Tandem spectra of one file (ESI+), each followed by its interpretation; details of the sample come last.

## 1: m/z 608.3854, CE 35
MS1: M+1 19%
strong (>30%): 89.059 [C4H9O2+] 133.086
medium (5-30%): 87.044 [C4H7O2+] 127.086 155.081 169.133 177.112 [C8H17O4+] 221.138 [C10H21O5+] 226.118 591.358
Call: C26H54O14, [M+NH4]+: HO-PEG13-OH or an isomer (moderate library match). OCCOCCOCCOCCOCCOCCOCCOCCOCCOCCOCCOCCOCCO. tR 97 s.

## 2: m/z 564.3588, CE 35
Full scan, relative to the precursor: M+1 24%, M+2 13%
strong (>30%): 89.060 [C4H9O2+] 133.086 547.332 [C24H51O13+ loss of NH3]
medium (5-30%): 87.044 [C4H7O2+] 136.075 155.081 177.112 [C8H17O4+] 221.138 [C10H21O5+] 564.358 [C24H54NO13+ (precursor)]
weak (<5%): 283.175
Call: Level 3: C24H50O13 | [M+NH4]+ | dodecaethylene glycol or isomer | OCCOCCOCCOCCOCCOCCOCCOCCOCCOCCOCCOCCO. tR 98 s.

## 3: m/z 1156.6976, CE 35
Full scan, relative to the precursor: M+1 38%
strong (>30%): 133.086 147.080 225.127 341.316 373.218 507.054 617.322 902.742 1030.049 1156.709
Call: No confident match or formula. tR 107 s.

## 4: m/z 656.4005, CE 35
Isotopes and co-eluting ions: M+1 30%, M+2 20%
strong (>30%): 89.060 [C4H9O2+] 105.070 [C8H9+] 121.065 [C8H9O+] 133.086 177.112 [C8H17O4+]
medium (5-30%): 87.044 [C4H7O2+] 147.080 [C10H11O+] 269.154 [C18H21O2+] 639.374 [C34H55O11+ loss of NH3] 656.398 [C34H58NO11+ (precursor)]
Call: Ion C34H58NO11+, likely [M+NH4]+ of C34H54O11; structure open. Confidence 0.97. tR 110 s.
Candidates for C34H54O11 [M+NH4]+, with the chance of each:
8% CC(c1ccccc1)c1ccc(OCCOCCOCCOCCOCCOCCOCCOCCOCCOCCO)cc1 (in silico)
3% CC(c1ccccc1)c1ccccc1OCCOCCOCCOCCOCCOCCOCCOCCOCCOCCO (in silico)
89% other

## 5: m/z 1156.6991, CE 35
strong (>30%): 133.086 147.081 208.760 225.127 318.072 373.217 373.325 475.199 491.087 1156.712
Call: Unassigned. tR 114 s.

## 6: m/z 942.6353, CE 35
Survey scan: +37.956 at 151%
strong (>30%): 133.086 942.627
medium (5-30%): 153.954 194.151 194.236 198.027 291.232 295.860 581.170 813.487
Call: No annotation. tR 120 s.

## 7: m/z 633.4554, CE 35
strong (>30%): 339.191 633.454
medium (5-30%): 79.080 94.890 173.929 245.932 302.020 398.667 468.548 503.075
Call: Unknown. tR 131 s.

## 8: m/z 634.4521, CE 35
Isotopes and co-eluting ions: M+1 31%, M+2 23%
strong (>30%): 89.060 [C4H9O2+] 121.065 [C8H9O+] 133.086 177.112 [C8H17O4+] 247.205 [C17H27O+] 291.232 [C19H31O2+] 617.426 [C33H61O10+ loss of NH3] 634.452 [C33H64NO10+ (precursor)]
medium (5-30%): 335.258 [C21H35O3+] 491.286 [C24H43O10+]
Call: Tentative: Nonoxynol-9 (C33H60O10, [M+NH4]+), CCCCCCCCCc1ccc(OCCOCCOCCOCCOCCOCCOCCOCCOCCO)cc1, or a close isomer. tR 132 s.

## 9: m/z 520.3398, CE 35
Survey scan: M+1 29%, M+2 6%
strong (>30%): 104.107 [C5H14NO+] 184.073 [C5H15NO4P+] 520.340 [C26H51NO7P+ (precursor)]
medium (5-30%): 86.096 [C5H12N+] 125.000 [C2H6O4P+] 502.330 [C26H49NO6P+ loss of H2O]
weak (<5%): 89.060 133.086
Call: lysophosphatidylcholine; LPC 18:2; C26H50NO7P; [M+H]+. tR 133 s.

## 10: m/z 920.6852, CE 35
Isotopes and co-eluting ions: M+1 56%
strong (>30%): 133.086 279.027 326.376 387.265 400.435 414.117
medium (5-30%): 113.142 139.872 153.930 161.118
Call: Unassigned. tR 138 s.

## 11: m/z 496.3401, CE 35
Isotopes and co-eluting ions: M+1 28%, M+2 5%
strong (>30%): 104.107 [C5H14NO+] 184.073 [C5H15NO4P+] 496.340 [C24H51NO7P+ (precursor)]
medium (5-30%): 86.096 [C5H12N+] 125.000 [C2H6O4P+] 478.330 [C24H49NO6P+ loss of H2O]
weak (<5%): 313.274
Call: [M+H]+ of LPC 16:0, C24H50NO7P (rule-based lipid annotation). tR 143 s.

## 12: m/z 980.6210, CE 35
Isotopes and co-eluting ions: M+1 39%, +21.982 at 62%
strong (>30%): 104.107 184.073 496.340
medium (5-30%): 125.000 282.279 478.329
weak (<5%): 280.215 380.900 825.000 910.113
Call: No annotation. tR 143 s.

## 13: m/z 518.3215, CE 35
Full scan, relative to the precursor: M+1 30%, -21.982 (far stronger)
strong (>30%): 104.107 [C5H14NO+] 459.248 [C21H41NaO7P+ loss of C3H9N] 518.322 [C24H50NNaO7P+ (precursor)]
medium (5-30%): 86.096 [C5H12N+] 146.981 [C2H5NaO4P+] 313.273 [C19H37O3+]
Call: C24H50NO7P, seen as [M+Na]+: LPC 16:0. tR 145 s.

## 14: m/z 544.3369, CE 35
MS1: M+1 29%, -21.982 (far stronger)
strong (>30%): 104.107 [C5H14NO+] 485.264 [C23H43NaO7P+ loss of C3H9N] 544.337 [C26H52NNaO7P+ (precursor)]
medium (5-30%): 86.096 [C5H12N+] 146.982 [C2H5NaO4P+] 339.290 [C21H39O3+]
weak (<5%): 81.070 [C6H9+] 229.143
Call: C26H52NO7P, seen as [M+Na]+: LPC 18:1. tR 145 s.

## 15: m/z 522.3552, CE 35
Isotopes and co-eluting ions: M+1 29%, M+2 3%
strong (>30%): 104.107 [C5H14NO+] 184.073 [C5H15NO4P+] 522.355 [C26H53NO7P+ (precursor)]
medium (5-30%): 86.096 [C5H12N+] 125.000 [C2H6O4P+] 504.345 [C26H51NO6P+ loss of H2O]
Call: Lipid: LPC 18:1 (C26H52NO7P, [M+H]+). tR 147 s.

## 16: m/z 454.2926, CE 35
strong (>30%): 313.273 [C19H37O3+]
medium (5-30%): 85.101 [C6H13+] 89.059 [C4H9O2+] 133.086 177.956 239.148 341.168 349.762
Call: Fragments are those of a lysophosphatidylethanolamine. Mass fits LPE 16:0, C21H44NO7P, as [M+H]+. The spectrum gives chain length, not branching or attachment site. tR 147 s.

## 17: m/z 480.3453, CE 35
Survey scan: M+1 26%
strong (>30%): 104.107 [C5H14NO+] 480.344 [C24H51NO6P+ (precursor)]
medium (5-30%): 86.096 [C5H12N+] 125.000 [C2H6O4P+] 181.026 [C5H10O5P+] 184.073 [C5H15NO4P+] 240.099 [C8H19NO5P+]
weak (<5%): 71.073 89.059 339.289 [C21H39O3+]
Call: Ion C24H51NO6P+, likely [M+H]+ of C24H50NO6P; structure open. Class: Glycerophospholipids. Confidence 0.97. tR 152 s.

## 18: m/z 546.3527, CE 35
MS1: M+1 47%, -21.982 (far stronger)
strong (>30%): 104.107 [C5H14NO+] 487.280 [C23H45NaO7P+ loss of C3H9N] 546.353 [C26H54NNaO7P+ (precursor)]
medium (5-30%): 86.096 [C5H12N+] 146.982 [C2H5NaO4P+] 341.305 [C21H41O3+]
Call: Lipid LPC 18:0 (C26H54NO7P, [M+Na]+), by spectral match. tR 168 s.

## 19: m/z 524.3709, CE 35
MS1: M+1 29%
strong (>30%): 104.107 [C5H14NO+] 184.073 [C5H15NO4P+] 524.371 [C26H55NO7P+ (precursor)]
medium (5-30%): 86.096 [C5H12N+] 125.000 [C2H6O4P+] 506.360 [C26H53NO6P+ loss of H2O]
Call: LPC 18:0, C26H54NO7P, [M+H]+; lysophosphatidylcholine by its class-specific fragments. tR 169 s.

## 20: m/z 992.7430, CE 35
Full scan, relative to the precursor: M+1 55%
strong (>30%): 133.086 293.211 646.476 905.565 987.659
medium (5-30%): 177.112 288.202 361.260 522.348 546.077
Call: No confident match or formula. tR 175 s.

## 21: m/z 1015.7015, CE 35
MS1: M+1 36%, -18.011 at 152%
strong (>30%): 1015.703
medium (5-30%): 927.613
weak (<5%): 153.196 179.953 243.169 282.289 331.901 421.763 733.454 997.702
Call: Unassigned. tR 200 s.

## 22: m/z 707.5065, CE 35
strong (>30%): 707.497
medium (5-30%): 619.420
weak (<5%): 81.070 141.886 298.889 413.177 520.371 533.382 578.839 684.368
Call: Unknown. tR 204 s.

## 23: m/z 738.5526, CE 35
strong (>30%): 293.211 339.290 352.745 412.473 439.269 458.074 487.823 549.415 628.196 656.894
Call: Unassigned. tR 205 s.

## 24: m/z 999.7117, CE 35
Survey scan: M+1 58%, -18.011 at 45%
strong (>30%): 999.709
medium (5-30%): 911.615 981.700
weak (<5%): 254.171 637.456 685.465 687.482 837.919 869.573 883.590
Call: Unassigned. tR 207 s.

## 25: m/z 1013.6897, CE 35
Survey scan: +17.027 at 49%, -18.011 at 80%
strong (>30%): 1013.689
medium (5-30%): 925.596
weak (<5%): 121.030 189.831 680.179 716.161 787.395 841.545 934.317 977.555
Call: Unassigned. tR 210 s.

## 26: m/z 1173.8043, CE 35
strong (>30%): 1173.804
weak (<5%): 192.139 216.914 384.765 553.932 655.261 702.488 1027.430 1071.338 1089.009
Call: Unassigned. tR 228 s.

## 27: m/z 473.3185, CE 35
strong (>30%): 249.067 [C13H14O3P+] 305.130 [C17H22O3P+] 361.193 [C21H30O3P+] 417.256 [C25H38O3P+ loss of C4H8]
medium (5-30%): 473.316 [C29H46O3P+ (precursor)]
Call: Ion C29H46O3P+, likely [M+H]+ of C29H45O3P; structure open. Confidence 0.92. tR 238 s.
Candidates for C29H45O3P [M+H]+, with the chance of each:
25% CC(C)(C)c1ccc(OP(C)(=O)Oc2ccc(C(C)(C)C)cc2C(C)(C)C)c(C(C)(C)C)c1
14% bis(2,4-ditert-butylphenyl) methyl phosphite, COP(Oc1ccc(C(C)(C)C)cc1C(C)(C)C)Oc1ccc(C(C)(C)C)cc1C(C)(C)C
11% Cc1cc(C(C)(C)C)c(OP(O)Oc2ccc(C(C)(C)C)cc2C(C)(C)C)c(C(C)(C)C)c1
50% other

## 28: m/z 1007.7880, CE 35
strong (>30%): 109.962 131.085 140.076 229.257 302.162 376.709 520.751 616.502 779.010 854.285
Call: Unassigned. tR 246 s.

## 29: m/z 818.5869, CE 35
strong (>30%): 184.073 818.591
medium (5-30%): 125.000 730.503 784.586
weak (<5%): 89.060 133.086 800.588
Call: Not annotated. tR 265 s.

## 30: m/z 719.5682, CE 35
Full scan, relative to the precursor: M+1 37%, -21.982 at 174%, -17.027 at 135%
strong (>30%): 184.075 [C12H10NO+]
medium (5-30%): 86.097 [C5H12N+] 125.000 [C2H6O4P+]
Call: Ion C39H80N2O7P+, likely [M+H]+ of C39H79N2O7P; structure open. Confidence 0.91. tR 283 s.

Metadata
Sample origin: Homo sapiens
Mass spectrometer: Obitrap ID-X Tribrid
Study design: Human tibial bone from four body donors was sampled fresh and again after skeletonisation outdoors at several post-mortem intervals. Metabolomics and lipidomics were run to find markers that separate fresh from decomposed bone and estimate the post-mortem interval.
Clinical group: deceased body donor
Decomposition stage: Skeletonised
Material: tibial bone
Method: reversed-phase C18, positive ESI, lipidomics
Time: 872 days post-mortem
Data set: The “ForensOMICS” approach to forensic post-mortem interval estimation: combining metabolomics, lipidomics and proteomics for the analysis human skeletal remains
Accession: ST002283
